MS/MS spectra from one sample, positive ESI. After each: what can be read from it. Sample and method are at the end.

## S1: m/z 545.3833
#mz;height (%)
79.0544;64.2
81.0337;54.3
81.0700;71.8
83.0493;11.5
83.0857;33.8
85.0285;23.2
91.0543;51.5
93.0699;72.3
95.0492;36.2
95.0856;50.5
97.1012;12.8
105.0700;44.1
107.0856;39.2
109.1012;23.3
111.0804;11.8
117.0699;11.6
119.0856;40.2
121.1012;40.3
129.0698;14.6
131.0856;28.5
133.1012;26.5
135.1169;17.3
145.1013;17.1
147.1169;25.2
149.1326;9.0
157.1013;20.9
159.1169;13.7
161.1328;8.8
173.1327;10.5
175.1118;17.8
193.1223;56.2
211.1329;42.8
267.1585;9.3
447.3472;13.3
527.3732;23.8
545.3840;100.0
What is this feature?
Ion formula C33H53O6+; adduct and structure open. Confidence 0.94. Retention time: 720 s.
Assigned peaks: 79.0544 C6H7+; 81.0337 C5H5O+; 81.0700 C6H9+; 83.0493 C5H7O+; 83.0857 C6H11+; 85.0285 C4H5O2+; 91.0543 C7H7+; 93.0699 C7H9+; 95.0492 C6H7O+; 95.0856 C7H11+; 97.1012 C7H13+; 105.0700 C8H9+; 107.0856 C8H11+; 109.1012 C8H13+; 111.0804 C7H11O+; 117.0699 C9H9+; 119.0856 C9H11+; 121.1012 C9H13+; 129.0698 C10H9+; 131.0856 C10H11+; 133.1012 C10H13+; 135.1169 C10H15+; 145.1013 C11H13+; 147.1169 C11H15+; 149.1326 C11H17+; 157.1013 C12H13+; 159.1169 C12H15+; 161.1328 C12H17+; 173.1327 C13H17+; 175.1118 C12H15O+; 193.1223 C12H17O2+; 211.1329 C12H19O3+; 267.1585 C15H23O4+; 447.3472 C28H47O4+ (C5H6O2 lost); 527.3732 C33H51O5+ (H2O lost); 545.3840 C33H53O6+ precursor

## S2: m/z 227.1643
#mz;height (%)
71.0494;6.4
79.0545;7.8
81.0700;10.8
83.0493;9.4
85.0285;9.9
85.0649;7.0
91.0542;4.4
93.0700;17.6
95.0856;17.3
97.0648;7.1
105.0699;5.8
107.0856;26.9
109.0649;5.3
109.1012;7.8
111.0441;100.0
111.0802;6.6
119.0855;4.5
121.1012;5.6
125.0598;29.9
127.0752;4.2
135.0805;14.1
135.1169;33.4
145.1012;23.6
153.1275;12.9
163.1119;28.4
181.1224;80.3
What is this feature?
Ion formula C13H23O3+; adduct and structure open. Confidence 0.99. Retention time: 723 s.
Assigned peaks: 71.0494 C4H7O+ (C9H16O2 lost); 79.0545 C6H7+ (C7H16O3 lost); 81.0700 C6H9+ (C7H14O3 lost); 83.0493 C5H7O+ (C8H16O2 lost); 85.0285 C4H5O2+ (C9H18O lost); 85.0649 C5H9O+ (C8H14O2 lost); 91.0542 C7H7+ (C6H16O3 lost); 93.0700 C7H9+ (C6H14O3 lost); 95.0856 C7H11+ (C6H12O3 lost); 97.0648 C6H9O+ (C7H14O2 lost); 105.0699 C8H9+ (C5H14O3 lost); 107.0856 C8H11+ (C5H12O3 lost); 109.0649 C7H9O+ (C6H14O2 lost); 109.1012 C8H13+ (C5H10O3 lost); 111.0441 C6H7O2+ (C7H16O lost); 111.0802 C7H11O+ (C6H12O2 lost); 119.0855 C9H11+ (C4H12O3 lost); 121.1012 C9H13+ (C4H10O3 lost); 125.0598 C7H9O2+ (C6H14O lost); 127.0752 C7H11O2+ (C6H12O lost); 135.1169 C10H15+ (C3H8O3 lost); 145.1012 C11H13+ (C2H10O3 lost); 153.1275 C10H17O+ (C3H6O2 lost); 163.1119 C11H15O+ (C2H8O2 lost); 181.1224 C11H17O2+ (C2H6O lost)

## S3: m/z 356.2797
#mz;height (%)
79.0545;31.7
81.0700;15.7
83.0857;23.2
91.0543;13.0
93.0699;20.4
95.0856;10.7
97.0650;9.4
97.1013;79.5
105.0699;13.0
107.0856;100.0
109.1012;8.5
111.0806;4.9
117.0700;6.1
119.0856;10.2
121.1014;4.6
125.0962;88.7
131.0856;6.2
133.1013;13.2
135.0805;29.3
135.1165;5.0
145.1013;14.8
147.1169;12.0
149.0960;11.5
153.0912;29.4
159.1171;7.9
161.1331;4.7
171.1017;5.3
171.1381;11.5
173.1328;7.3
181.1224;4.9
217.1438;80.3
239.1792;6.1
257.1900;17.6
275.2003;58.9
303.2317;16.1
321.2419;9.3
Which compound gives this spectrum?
Ion formula C20H38NO4+; adduct and structure open. Confidence 0.91. Retention time: 724 s.
Assigned peaks: 79.0545 C6H7+; 81.0700 C6H9+; 83.0857 C6H11+; 91.0543 C7H7+; 93.0699 C7H9+; 95.0856 C7H11+; 97.0650 C6H9O+; 97.1013 C7H13+; 105.0699 C8H9+; 107.0856 C8H11+; 109.1012 C8H13+; 111.0806 C7H11O+; 117.0700 C9H9+; 119.0856 C9H11+; 121.1014 C9H13+; 125.0962 C8H13O+; 131.0856 C10H11+; 133.1013 C10H13+; 135.0805 C9H11O+; 135.1165 C10H15+; 145.1013 C11H13+; 147.1169 C11H15+; 149.0960 C10H13O+; 153.0912 C9H13O2+; 159.1171 C12H15+ (C8H23NO4 lost); 161.1331 C12H17+ (C8H21NO4 lost); 171.1017 C9H15O3+ (C11H23NO lost); 171.1381 C10H19O2+ (C10H19NO2 lost); 173.1328 C13H17+ (C7H21NO4 lost); 181.1224 C11H17O2+ (C9H21NO2 lost); 217.1438 C11H21O4+ (C9H17N lost); 239.1792 C18H23+ (C2H15NO4 lost); 257.1900 C18H25O+ (C2H13NO3 lost); 275.2003 C18H27O2+ (C2H11NO2 lost); 303.2317 C20H31O2+ (2 H2O + NH3 lost); 321.2419 C20H33O3+ (H2O + NH3 lost)

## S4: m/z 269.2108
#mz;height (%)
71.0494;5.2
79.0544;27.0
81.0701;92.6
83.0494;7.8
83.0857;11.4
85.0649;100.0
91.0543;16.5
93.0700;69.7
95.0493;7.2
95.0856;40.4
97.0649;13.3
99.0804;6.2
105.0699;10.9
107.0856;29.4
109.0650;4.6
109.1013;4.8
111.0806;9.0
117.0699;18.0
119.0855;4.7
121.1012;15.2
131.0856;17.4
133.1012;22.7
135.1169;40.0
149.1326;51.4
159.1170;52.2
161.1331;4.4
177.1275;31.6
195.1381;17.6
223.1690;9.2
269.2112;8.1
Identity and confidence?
Tentative composition C16H29O3+. Confidence 0.86. Retention time: 725 s.
Assigned peaks: 71.0494 C4H7O+ (C12H22O2 lost); 79.0544 C6H7+ (C10H22O3 lost); 81.0701 C6H9+ (C10H20O3 lost); 83.0494 C5H7O+ (C11H22O2 lost); 83.0857 C6H11+ (C10H18O3 lost); 85.0649 C5H9O+ (C11H20O2 lost); 91.0543 C7H7+ (C9H22O3 lost); 93.0700 C7H9+ (C9H20O3 lost); 95.0493 C6H7O+ (C10H22O2 lost); 95.0856 C7H11+ (C9H18O3 lost); 97.0649 C6H9O+ (C10H20O2 lost); 99.0804 C6H11O+ (C10H18O2 lost); 105.0699 C8H9+ (C8H20O3 lost); 107.0856 C8H11+ (C8H18O3 lost); 109.0650 C7H9O+ (C9H20O2 lost); 109.1013 C8H13+ (C8H16O3 lost); 111.0806 C7H11O+ (C9H18O2 lost); 117.0699 C9H9+ (C7H20O3 lost); 119.0855 C9H11+ (C7H18O3 lost); 121.1012 C9H13+ (C7H16O3 lost); 131.0856 C10H11+ (C6H18O3 lost); 133.1012 C10H13+ (C6H16O3 lost); 135.1169 C10H15+ (C6H14O3 lost); 149.1326 C11H17+ (C5H12O3 lost); 195.1381 C12H19O2+ (C4H10O lost); 223.1690 C14H23O2+ (C2H6O lost); 269.2112 C16H29O3+ precursor

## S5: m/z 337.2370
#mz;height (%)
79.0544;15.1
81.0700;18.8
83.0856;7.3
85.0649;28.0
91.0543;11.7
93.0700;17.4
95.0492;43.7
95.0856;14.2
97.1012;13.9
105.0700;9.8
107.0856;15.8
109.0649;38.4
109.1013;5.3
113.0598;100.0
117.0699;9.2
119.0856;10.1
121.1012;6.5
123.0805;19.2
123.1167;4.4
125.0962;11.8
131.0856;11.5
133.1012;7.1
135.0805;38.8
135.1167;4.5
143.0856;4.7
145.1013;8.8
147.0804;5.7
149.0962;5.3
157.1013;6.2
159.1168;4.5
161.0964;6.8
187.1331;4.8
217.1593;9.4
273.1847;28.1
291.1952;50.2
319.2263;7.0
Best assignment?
Ion formula C20H33O4+; adduct and structure open. Confidence 0.99. Retention time: 726 s.
Assigned peaks: 79.0544 C6H7+; 81.0700 C6H9+; 83.0856 C6H11+; 85.0649 C5H9O+; 91.0543 C7H7+; 93.0700 C7H9+; 95.0492 C6H7O+; 95.0856 C7H11+; 97.1012 C7H13+; 105.0700 C8H9+; 107.0856 C8H11+; 109.0649 C7H9O+; 109.1013 C8H13+; 113.0598 C6H9O2+; 117.0699 C9H9+; 119.0856 C9H11+; 121.1012 C9H13+; 123.0805 C8H11O+; 123.1167 C9H15+; 125.0962 C8H13O+; 131.0856 C10H11+; 133.1012 C10H13+; 135.0805 C9H11O+; 135.1167 C10H15+; 143.0856 C11H11+ (C9H22O4 lost); 145.1013 C11H13+ (C9H20O4 lost); 147.0804 C10H11O+ (C10H22O3 lost); 149.0962 C10H13O+ (C10H20O3 lost); 157.1013 C12H13+ (C8H20O4 lost); 159.1168 C12H15+ (C8H18O4 lost); 161.0964 C11H13O+ (C9H20O3 lost); 187.1331 C10H19O3+ (C10H14O lost); 217.1593 C15H21O+ (C5H12O3 lost); 273.1847 C18H25O2+ (C2H8O2 lost); 291.1952 C18H27O3+ (C2H6O lost); 319.2263 C20H31O3+ (H2O lost)

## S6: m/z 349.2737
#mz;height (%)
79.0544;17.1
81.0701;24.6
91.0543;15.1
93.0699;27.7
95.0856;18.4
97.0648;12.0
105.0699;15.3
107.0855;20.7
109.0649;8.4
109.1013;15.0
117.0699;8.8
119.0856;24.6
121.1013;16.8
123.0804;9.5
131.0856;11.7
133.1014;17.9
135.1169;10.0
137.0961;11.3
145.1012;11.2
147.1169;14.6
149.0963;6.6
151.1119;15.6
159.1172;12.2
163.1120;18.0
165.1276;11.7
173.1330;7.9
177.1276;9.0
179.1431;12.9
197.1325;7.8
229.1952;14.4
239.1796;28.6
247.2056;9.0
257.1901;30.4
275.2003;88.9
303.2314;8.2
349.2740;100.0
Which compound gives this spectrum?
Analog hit: FA 18:2;O3 | [M+H-2H2O]+ | delta +56.0626 | +C4H8. That gives C22H37O3+. Likely change: C4H8 more (longer chain). The scaffold is a hypothesis. Retention time: 727 s.
Assigned peaks: 79.0544 C6H7+; 81.0701 C6H9+; 91.0543 C7H7+; 93.0699 C7H9+; 95.0856 C7H11+; 97.0648 C6H9O+; 105.0699 C8H9+; 107.0855 C8H11+; 109.0649 C7H9O+; 109.1013 C8H13+; 117.0699 C9H9+; 119.0856 C9H11+; 121.1013 C9H13+; 123.0804 C8H11O+; 131.0856 C10H11+; 133.1014 C10H13+; 135.1169 C10H15+; 137.0961 C9H13O+; 145.1012 C11H13+; 147.1169 C11H15+; 149.0963 C10H13O+; 151.1119 C10H15O+ (C12H22O2 lost); 159.1172 C12H15+ (C10H22O3 lost); 163.1120 C11H15O+ (C11H22O2 lost); 165.1276 C11H17O+ (C11H20O2 lost); 173.1330 C13H17+ (C9H20O3 lost); 177.1276 C12H17O+ (C10H20O2 lost); 179.1431 C12H19O+ (C10H18O2 lost); 229.1952 C17H25+ (C5H12O3 lost); 247.2056 C17H27O+ (C5H10O2 lost); 275.2003 C18H27O2+ (C4H10O lost); 349.2740 C22H37O3+ precursor

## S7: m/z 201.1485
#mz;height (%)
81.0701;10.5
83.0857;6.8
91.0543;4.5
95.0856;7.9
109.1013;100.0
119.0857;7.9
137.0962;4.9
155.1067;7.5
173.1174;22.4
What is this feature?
Ion formula C11H21O3+; adduct and structure open. Confidence 1.00. Retention time: 727 s.
Assigned peaks: 81.0701 C6H9+ (C5H12O3 lost); 83.0857 C6H11+ (C5H10O3 lost); 91.0543 C7H7+ (C4H14O3 lost); 95.0856 C7H11+ (C4H10O3 lost); 109.1013 C8H13+ (C3H8O3 lost); 119.0857 C9H11+ (C2H10O3 lost); 137.0962 C9H13O+ (C2H8O2 lost); 155.1067 C9H15O2+ (C2H6O lost); 173.1174 C9H17O3+ (C2H4 lost)

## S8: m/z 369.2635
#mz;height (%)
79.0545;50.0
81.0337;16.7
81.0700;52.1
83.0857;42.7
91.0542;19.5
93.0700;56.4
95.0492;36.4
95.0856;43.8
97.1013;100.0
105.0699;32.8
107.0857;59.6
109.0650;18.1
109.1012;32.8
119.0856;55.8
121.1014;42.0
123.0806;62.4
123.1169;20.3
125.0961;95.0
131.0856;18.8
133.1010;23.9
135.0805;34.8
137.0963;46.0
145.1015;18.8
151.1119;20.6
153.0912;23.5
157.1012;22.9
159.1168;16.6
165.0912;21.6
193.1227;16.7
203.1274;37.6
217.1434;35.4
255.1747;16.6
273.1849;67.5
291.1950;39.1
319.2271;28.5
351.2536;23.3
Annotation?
Ion C21H37O5+, likely [M+H]+ of C21H36O5; structure open. Confidence 0.83. Retention time: 728 s.
Assigned peaks: 79.0545 C6H7+; 81.0337 C5H5O+; 81.0700 C6H9+; 83.0857 C6H11+; 91.0542 C7H7+; 93.0700 C7H9+; 95.0492 C6H7O+; 95.0856 C7H11+; 97.1013 C7H13+; 105.0699 C8H9+; 107.0857 C8H11+; 109.0650 C7H9O+; 109.1012 C8H13+; 119.0856 C9H11+; 121.1014 C9H13+; 123.0806 C8H11O+; 123.1169 C9H15+; 125.0961 C8H13O+; 131.0856 C10H11+; 133.1010 C10H13+; 135.0805 C9H11O+; 137.0963 C9H13O+; 145.1015 C11H13+; 151.1119 C10H15O+; 153.0912 C9H13O2+; 157.1012 C12H13+; 159.1168 C12H15+; 165.0912 C10H13O2+; 193.1227 C12H17O2+ (C9H20O3 lost); 203.1274 C10H19O4+ (C11H18O lost); 217.1434 C11H21O4+ (C10H16O lost); 255.1747 C18H23O+ (C3H14O4 lost); 273.1849 C18H25O2+ (C3H12O3 lost); 291.1950 C18H27O3+ (C3H10O2 lost); 319.2271 C20H31O3+ (CH6O2 lost); 351.2536 C21H35O4+ (H2O lost)

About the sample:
Organism: Solanum lycopersicum
Instrument: Q Exactive
Method: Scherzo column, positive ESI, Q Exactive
Time: 2 days post planting
Extract: methanol-water (1:1)
Material: Seedling
Dataset: Tomato Endophyte Positive Mode
MassIVE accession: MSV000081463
